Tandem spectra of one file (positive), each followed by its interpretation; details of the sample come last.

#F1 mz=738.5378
280.2995 999 C19H38N+
361.2733 830 C23H37O3+
378.2765 591 C19H41NO4P+
119.0853 518 C9H11+
91.0538 414 C7H7+
203.1791 391 C15H23+
133.1010 381 C10H13+
129.0544 372 C6H9O3+
93.0695 352 C7H9+
95.0851 349 C7H11+
105.0695 324 C8H9+
121.1010 287 C9H13+
107.0852 261 C8H11+
131.0854 230 C10H11+
147.1167 191 C11H15+
109.1009 168 C8H13+
117.0696 167 C9H9+
145.1011 159 C11H13+
135.1166 150 C10H15+
157.1010 147 C12H13+
171.1167 139 C13H15+
161.1323 127 C12H17+
-> Composition C42H77NO7P+; not identified further. RT 56.4 min.

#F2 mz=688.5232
325.2727 999 C20H37O3+
339.2886 363 C21H39O3+
364.2603 155 C18H39NO4P+
266.2835 64 C18H36N+
350.2444 53 C17H37NO4P+
311.2573 52 C19H35O3+
-> C38H75NO7P+; most likely C38H74NO7P as [M+H]+. No structure assigned. Class: Glycerophospholipids. RT 56.5 min.

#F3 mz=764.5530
387.2885 999 C25H39O3+
378.2762 179 C19H41NO4P+
361.2731 159 C23H37O3+
184.0729 78 C5H15NO4P+
404.2914 54 C21H43NO4P+
280.2993 41 C19H38N+
-> Composition C44H79NO7P+; not identified further. RT 57.2 min.

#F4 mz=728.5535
339.2888 999 C21H39O3+
390.2764 173 C20H41NO4P+
340.2921 118
292.2993 91 C20H38N+
-> C41H79NO7P+; most likely C41H78NO7P as [M+H]+. No structure assigned. RT 57.9 min.

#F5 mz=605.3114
279.1141 999 C15H20O3P+
271.2056 524 C19H27O+
605.3149 512 C33H51O6P2+ (precursor)
335.1768 409 C19H28O3P+
215.1429 264 C15H19O+
223.0517 245 C11H12O3P+
297.1247 141
213.1638 118 C16H21+
243.1742 99 C17H23O+
343.0855 99
159.0804 87 C11H11O+
193.0413 78
241.0624 77
493.1900 70
361.0964 65
417.1586 42
399.1481 40
-> [M+H]+ of Bis (2,4-di-tert-butylphenyl) pentaerythritol diphosphite (C33H50O6P2); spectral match. CC(C)(C)c1ccc(OP2OCC3(CO2)COP(Oc2ccc(C(C)(C)C)cc2C(C)(C)C)OC3)c(C(C)(C)C)c1. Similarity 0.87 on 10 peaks. RT 58.0 min.

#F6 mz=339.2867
339.2889 999 C21H39O3+ (precursor)
95.0851 223 C7H11+
121.1010 214 C9H13+
135.1166 200 C10H15+
97.1008 174 C7H13+
109.1009 152 C8H13+
149.1323 105 C11H17+ (loss of C10H22O3)
107.0852 83 C8H11+
111.1165 78 C8H15+
93.0695 74 C7H9+
265.2522 64 C18H33O+ (loss of C3H6O2)
247.2416 59 C18H31+ (loss of C3H8O3)
123.1166 57 C9H15+
163.1480 48 C12H19+ (loss of C9H20O3)
139.1116 39 C9H15O+
125.0958 38 C8H13O+
153.1272 36 C10H17O+ (loss of C11H22O2)
97.0644 36 C6H9O+
111.0802 35 C7H11O+
177.1635 25 C13H21+ (loss of C8H18O3)
137.1323 24 C10H17+
165.1636 24 C12H21+ (loss of C9H18O3)
-> Composition C21H39O3+; not identified further. RT 58.0 min.

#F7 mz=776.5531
385.2729 999 C25H37O3+
184.0730 496 C5H15NO4P+
392.2917 245 C20H43NO4P+
294.3151 149 C20H40N+
185.0767 141
186.0774 102
119.0853 69 C9H11+
91.0538 67 C7H7+
131.0853 61 C10H11+
93.0695 60 C7H9+
133.1010 51 C10H13+
105.0695 49 C8H9+
95.0851 48 C7H11+
107.0852 48 C8H11+
145.1010 42 C11H13+
-> Composition C45H79NO7P+; not identified further. Class: Glycerophospholipids. RT 58.1 min.

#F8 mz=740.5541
363.2885 999 C23H39O3+
377.3041 898 C24H41O3+
378.2761 173 C19H41NO4P+
364.2603 152 C18H39NO4P+
95.0850 93 C7H11+
280.2995 89 C19H38N+
266.2836 76 C18H36N+
109.1008 61 C8H13+
121.1009 49 C9H13+
93.0695 43 C7H9+
681.4811 41 C39H70O7P+ (loss of C3H9N)
135.1166 40 C10H15+
-> Composition C42H79NO7P+; not identified further. RT 58.2 min.

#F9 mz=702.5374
339.2886 999 C21H39O3+
364.2603 153 C18H39NO4P+
266.2835 112 C18H36N+
311.2574 69 C19H35O3+
135.1165 48 C10H15+
121.1009 46 C9H13+
-> C39H77NO7P+; most likely C39H76NO7P as [M+H]+. No structure assigned. Class: Glycerophospholipids. RT 58.6 min.

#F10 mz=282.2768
282.2784 999 C18H36NO+ (precursor)
247.2415 422 C18H31+ (loss of H2O + NH3)
97.1007 395 C7H13+ (loss of C11H23NO)
135.1165 309 C10H15+ (loss of C8H21NO)
265.2521 279 C18H33O+ (loss of NH3)
114.0910 257 C6H12NO+ (loss of C12H24)
111.1164 256 C8H15+ (loss of C10H21NO)
149.1323 243 C11H17+ (loss of C7H19NO)
95.0851 242 C7H11+ (loss of C11H25NO)
121.1009 218 C9H13+ (loss of C9H23NO)
128.1067 189 C7H14NO+ (loss of C11H22)
109.1008 182 C8H13+ (loss of C10H23NO)
100.0752 179 C5H10NO+ (loss of C13H26)
163.1479 155
111.0801 148 C7H11O+ (loss of C11H25N)
125.0957 140 C8H13O+ (loss of C10H23N)
139.1115 121 C9H15O+ (loss of C9H21N)
97.0643 112 C6H9O+ (loss of C12H27N)
142.1224 110 C8H16NO+ (loss of C10H20)
107.0851 105 C8H11+ (loss of C10H25NO)
123.1165 100 C9H15+ (loss of C9H21NO)
177.1634 92
-> Lipid FA 18:1 amide (C18H35NO, [M+H]+), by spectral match. RT 59.2 min.

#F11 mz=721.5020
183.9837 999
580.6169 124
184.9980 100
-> No annotation. RT 59.3 min.

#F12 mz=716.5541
339.2886 999 C21H39O3+
325.2728 472 C20H37O3+
184.0729 169 C5H15NO4P+
378.2761 160 C19H41NO4P+
353.3040 142 C22H41O3+
280.2993 88 C19H38N+
392.2916 72 C20H43NO4P+
135.1165 47 C10H15+
121.1009 44 C9H13+
95.0850 42 C7H11+
-> C40H79NO7P+; most likely C40H78NO7P as [M+H]+. No structure assigned. RT 59.7 min.

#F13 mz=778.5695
387.2886 999 C25H39O3+
392.2914 228 C20H43NO4P+
294.3149 119 C20H40N+
184.0729 113 C5H15NO4P+
359.2574 109 C23H35O3+
119.0851 67 C9H11+
93.0694 65 C7H9+
95.0850 57 C7H11+
131.0853 54 C10H11+
133.1009 53 C10H13+
121.1009 52 C9H13+
91.0537 50 C7H7+
164.0080 47
107.0851 46 C8H11+
420.3227 46 C22H47NO4P+
105.0695 45 C8H9+
145.1009 41 C11H13+
-> Composition C45H81NO7P+; not identified further. RT 59.8 min.

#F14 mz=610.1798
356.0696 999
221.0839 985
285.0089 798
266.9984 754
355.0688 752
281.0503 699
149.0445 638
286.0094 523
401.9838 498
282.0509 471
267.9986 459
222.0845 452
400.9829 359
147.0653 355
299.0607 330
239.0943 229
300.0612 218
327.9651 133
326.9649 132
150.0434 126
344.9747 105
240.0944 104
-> No annotation. RT 59.8 min.

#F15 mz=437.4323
437.4339 999 C29H57O2+ (precursor)
383.3877 756 C25H51O2+ (loss of C4H6)
95.0851 183 C7H11+
109.1008 150 C8H13+
97.1007 122 C7H13+
123.1165 101 C9H15+
111.1164 84 C8H15+
139.1116 53 C9H15O+
153.1271 51 C10H17O+
137.1322 49 C10H17+
103.0749 46 C5H11O2+
149.1322 43 C11H17+
135.1166 43 C10H15+
163.1478 40 C12H19+
365.3767 39 C25H49O+ (loss of C4H8O)
125.0958 35 C8H13O+
125.1321 35 C9H17+
121.1010 34 C9H13+
363.3614 33 C25H47O+ (loss of C4H10O)
167.1427 31 C11H19O+
-> Formula only (level 4): ion C29H57O2+; adduct uncertain. RT 59.9 min.

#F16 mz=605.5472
605.5503 999 C39H73O4+ (precursor)
95.0850 293 C7H11+
109.1008 219 C8H13+
265.2523 185 C18H33O+
97.1007 171 C7H13+
121.1009 141 C9H13+
135.1165 140 C10H15+
123.1165 118 C9H15+
111.1164 104 C8H15+
247.2412 79 C18H31+
267.2679 69 C18H35O+
149.1323 68 C11H17+
137.1322 54 C10H17+
151.1477 41 C11H19+
93.0694 37 C7H9+
264.2681 35
107.0851 35 C8H11+
165.1634 33 C12H21+
163.1479 27 C12H19+
153.1271 26 C10H17O+
249.2575 20 C18H33+
125.1323 17 C9H17+
-> Composition C39H73O4+; not identified further. RT 60.2 min.

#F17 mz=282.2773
282.2783 999 C18H36NO+ (precursor)
247.2414 344 C18H31+ (loss of H2O + NH3)
265.2521 291 C18H33O+ (loss of NH3)
97.1007 120 C7H13+ (loss of C11H23NO)
135.1165 110 C10H15+ (loss of C8H21NO)
149.1322 98 C11H17+ (loss of C7H19NO)
114.0910 94 C6H12NO+ (loss of C12H24)
111.1164 90 C8H15+ (loss of C10H21NO)
128.1067 89 C7H14NO+ (loss of C11H22)
95.0851 76 C7H11+ (loss of C11H25NO)
163.1479 68
121.1009 65 C9H13+ (loss of C9H23NO)
109.1008 64 C8H13+ (loss of C10H23NO)
142.1224 59 C8H16NO+ (loss of C10H20)
100.0752 53 C5H10NO+ (loss of C13H26)
111.0801 48 C7H11O+ (loss of C11H25N)
177.1633 46
156.1381 46 C9H18NO+ (loss of C9H18)
139.1115 45 C9H15O+ (loss of C9H21N)
170.1536 43 C10H20NO+ (loss of C8H16)
125.0957 42 C8H13O+ (loss of C10H23N)
123.1165 41 C9H15+ (loss of C9H21NO)
-> C18H35NO, seen as [M+H]+: FA 18:1 amide. RT 60.2 min.

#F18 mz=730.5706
339.2885 999 C21H39O3+
367.3194 745 C23H43O3+
392.2914 163 C20H43NO4P+
364.2603 122 C18H39NO4P+
184.0729 117 C5H15NO4P+
294.3148 89 C20H40N+
266.2834 70 C18H36N+
95.0850 59 C7H11+
97.1007 50 C7H13+
135.1165 49 C10H15+
313.2726 46 C19H37O3+
109.1008 45 C8H13+
121.1008 43 C9H13+
-> Composition C41H81NO7P+; not identified further. RT 60.3 min.

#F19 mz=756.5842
367.3196 999 C23H43O3+
339.2888 240 C21H39O3+
390.2761 166 C20H41NO4P+
292.2991 93 C20H38N+
95.0850 51 C7H11+
293.2831 41 C20H37O+
-> Composition C43H83NO7P+; not identified further. RT 60.6 min.

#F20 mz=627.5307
311.2363 999 C22H31O+
627.5318 678 C41H71O4+ (precursor)
293.2260 462 C22H29+
269.2259 253 C20H29+
283.2413 156 C21H31+
227.1792 150 C17H23+
213.1635 119 C16H21+
385.2726 95 C25H37O3+
329.2466 93 C22H33O2+
199.1477 76 C15H19+
161.1323 72 C12H17+
171.1166 72 C13H15+
215.1791 71 C16H23+
185.1322 68 C14H17+
175.1478 67 C13H19+
173.1321 67 C13H17+
223.1475 65 C17H19+
121.1009 64 C9H13+
159.1166 64 C12H15+
201.1634 63 C15H21+
145.1010 58 C11H13+
211.1477 57 C16H19+
-> Composition C41H71O4+; not identified further. RT 61.2 min.

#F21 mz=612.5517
313.2726 999 C19H37O3+
339.2885 887 C21H39O3+
577.5175 472 C37H69O4+ (loss of H2O + NH3)
357.0671 178
264.2683 176 C18H34N+
355.0680 110
594.5782 101
356.0693 84
221.0841 79
265.2511 69 C18H33O+
95.0847 67 C7H11+
109.1007 65 C8H13+
283.2619 46 C18H35O2+
-> Level 3: DG 16:0_18:1 | C37H70O5 | [M+NH4]+. RT 61.3 min.

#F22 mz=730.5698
339.2885 999 C21H39O3+
294.3148 249 C20H40N+
367.3194 190 C23H43O3+
392.2914 155 C20H43NO4P+
95.0850 104 C7H11+
121.1008 98 C9H13+
135.1165 98 C10H15+
97.1006 75 C7H13+
109.1008 74 C8H13+
149.1321 56 C11H17+
265.2519 51 C18H33O+
266.2835 43 C18H36N+
-> Composition C41H81NO7P+; not identified further. RT 61.3 min.

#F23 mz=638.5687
339.2887 999 C21H39O3+
310.3101 287 C20H40NO+
311.3144 266
603.5352 238 C39H71O4+ (loss of H2O + NH3)
372.3662 231
371.3616 164
354.3577 147
620.6127 146
283.2637 142
265.2523 102 C18H33O+
353.3488 76
582.2445 70
355.3412 63
135.1155 56 C10H15+
95.0851 53 C7H11+
247.2398 42
464.3096 41
274.1758 41
-> Composition C39H76NO5+; not identified further. RT 61.7 min.

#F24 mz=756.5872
365.3039 999 C23H41O3+
337.2728 944 C21H37O3+
393.3354 420 C25H45O3+
392.2914 230 C20H43NO4P+
367.3194 216 C23H43O3+
420.3225 163 C22H47NO4P+
95.0850 122 C7H11+
294.3148 113 C20H40N+
339.2885 112 C21H39O3+
273.2572 108 C20H33+
109.1008 93 C8H13+
322.3460 68 C22H44N+
364.2607 65 C18H39NO4P+
161.1321 65 C12H17+
123.1164 62 C9H15+
121.1008 61 C9H13+
129.0543 51 C6H9O3+
97.1007 50 C7H13+
135.1164 43 C10H15+
175.1477 42 C13H19+
147.1166 41 C11H15+
-> Composition C43H83NO7P+; not identified further. Class: Glycerophospholipids. RT 61.7 min.

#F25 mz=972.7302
264.2680 999 C18H34N+
252.2680 201 C17H34N+
265.2714 180
630.6163 149 C42H80NO2+
282.2784 100 C18H36NO+
631.6199 80
632.6323 61 C42H82NO2+
648.6273 44 C42H82NO3+
-> C54H102NO13+; most likely C54H101NO13 as [M+H]+. No structure assigned. RT 61.7 min.

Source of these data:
Organism or sample type: Homo sapiens
Instrument: LTQ Orbitrap Velos
Time: 3 hours
Method: lipidomics, positive mode
Treatment: MERS-CoV delta35 mutant infection
Material: Calu-3 2B4 cells
Data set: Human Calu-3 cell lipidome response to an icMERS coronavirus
